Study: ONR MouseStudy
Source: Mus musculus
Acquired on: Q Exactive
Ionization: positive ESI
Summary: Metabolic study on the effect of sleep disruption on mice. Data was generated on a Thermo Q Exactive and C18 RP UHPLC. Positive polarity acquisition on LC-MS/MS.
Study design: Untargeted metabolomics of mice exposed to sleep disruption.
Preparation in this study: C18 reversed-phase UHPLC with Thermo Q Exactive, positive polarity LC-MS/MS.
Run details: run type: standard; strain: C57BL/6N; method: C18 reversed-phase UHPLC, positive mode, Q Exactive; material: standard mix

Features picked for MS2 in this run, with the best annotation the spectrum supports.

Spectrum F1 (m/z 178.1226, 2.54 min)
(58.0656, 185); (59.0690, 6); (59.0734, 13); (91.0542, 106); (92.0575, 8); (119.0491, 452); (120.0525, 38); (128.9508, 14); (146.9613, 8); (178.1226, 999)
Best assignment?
The ion is C11H16NO+. Likely class: Benzene and substituted derivatives.
Assigned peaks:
- m/z 58.0656 C3H8N+
- m/z 91.0542 C7H7+
- m/z 119.0491 C8H7O+
- m/z 178.1226 C11H16NO+ (precursor)
Chance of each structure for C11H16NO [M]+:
- (3-formylphenyl)methyl-trimethylazanium, C[N+](C)(C)Cc1cccc(C=O)c1 18%
- (2-formylphenyl)methyl-trimethylazanium, C[N+](C)(C)Cc1ccccc1C=O 18%
- trimethyl(phenacyl)azanium, C[N+](C)(C)CC(=O)c1ccccc1 16%
- (4-formylphenyl)methyl-trimethylazanium, C[N+](C)(C)Cc1ccc(C=O)cc1 4%
- other 44%

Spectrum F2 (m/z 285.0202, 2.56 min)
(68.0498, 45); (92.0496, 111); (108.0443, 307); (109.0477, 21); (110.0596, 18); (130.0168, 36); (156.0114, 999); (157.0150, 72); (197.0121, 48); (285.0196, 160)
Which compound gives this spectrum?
Best structure, with high confidence: Sulfachloropyridazine, Nc1ccc(S(=O)(=O)Nc2ccc(Cl)nn2)cc1 (C10H9ClN4O2S, [M+H]+). Likely class: Benzene and substituted derivatives.
Assigned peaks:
- m/z 68.0498 C4H6N+
- m/z 92.0496 C6H6N+ from *c1ccc(N)cc1
- m/z 108.0443 C6H6NO+
- m/z 156.0114 C6H6NO2S+ from *S(=O)(=O)c1ccc(N)cc1
- m/z 285.0196 C10H10ClN4O2S+ (precursor)
Chance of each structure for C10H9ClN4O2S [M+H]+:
- Sulfachloropyridazine, Nc1ccc(S(=O)(=O)Nc2ccc(Cl)nn2)cc1 91%
- Sulfaclozine, Nc1ccc(S(=O)(=O)Nc2cncc(Cl)n2)cc1 4%
- other 5%

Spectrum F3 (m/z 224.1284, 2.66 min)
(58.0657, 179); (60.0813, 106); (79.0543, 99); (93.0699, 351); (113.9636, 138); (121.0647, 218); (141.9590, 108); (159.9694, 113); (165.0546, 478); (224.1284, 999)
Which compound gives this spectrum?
The ion is C12H18NO3+.
Assigned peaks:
- m/z 58.0657 C3H8N+
- m/z 60.0813 C3H10N+
- m/z 79.0543 C6H7+
- m/z 93.0699 C7H9+
- m/z 121.0647 C8H9O+
- m/z 165.0546 C9H9O3+
- m/z 224.1284 C12H18NO3+ (precursor)

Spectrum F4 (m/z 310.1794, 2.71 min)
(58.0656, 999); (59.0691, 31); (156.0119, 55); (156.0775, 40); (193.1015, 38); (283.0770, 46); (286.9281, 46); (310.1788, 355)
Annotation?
The ion is C20H24NO2+.
Assigned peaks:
- m/z 58.0656 C3H8N+
- m/z 310.1788 C20H24NO2+ (precursor)

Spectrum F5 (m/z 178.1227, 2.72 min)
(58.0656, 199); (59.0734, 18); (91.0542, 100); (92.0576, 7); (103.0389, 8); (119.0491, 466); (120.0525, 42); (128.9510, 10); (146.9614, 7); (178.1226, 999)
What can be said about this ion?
The ion is C11H16NO+. Likely class: Benzene and substituted derivatives.
Assigned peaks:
- m/z 58.0656 C3H8N+
- m/z 91.0542 C7H7+
- m/z 119.0491 C8H7O+
- m/z 178.1226 C11H16NO+ (precursor)
Chance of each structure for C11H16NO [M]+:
- (3-formylphenyl)methyl-trimethylazanium, C[N+](C)(C)Cc1cccc(C=O)c1 18%
- (2-formylphenyl)methyl-trimethylazanium, C[N+](C)(C)Cc1ccccc1C=O 18%
- trimethyl(phenacyl)azanium, C[N+](C)(C)CC(=O)c1ccccc1 16%
- (4-formylphenyl)methyl-trimethylazanium, C[N+](C)(C)Cc1ccc(C=O)cc1 4%
- other 44%
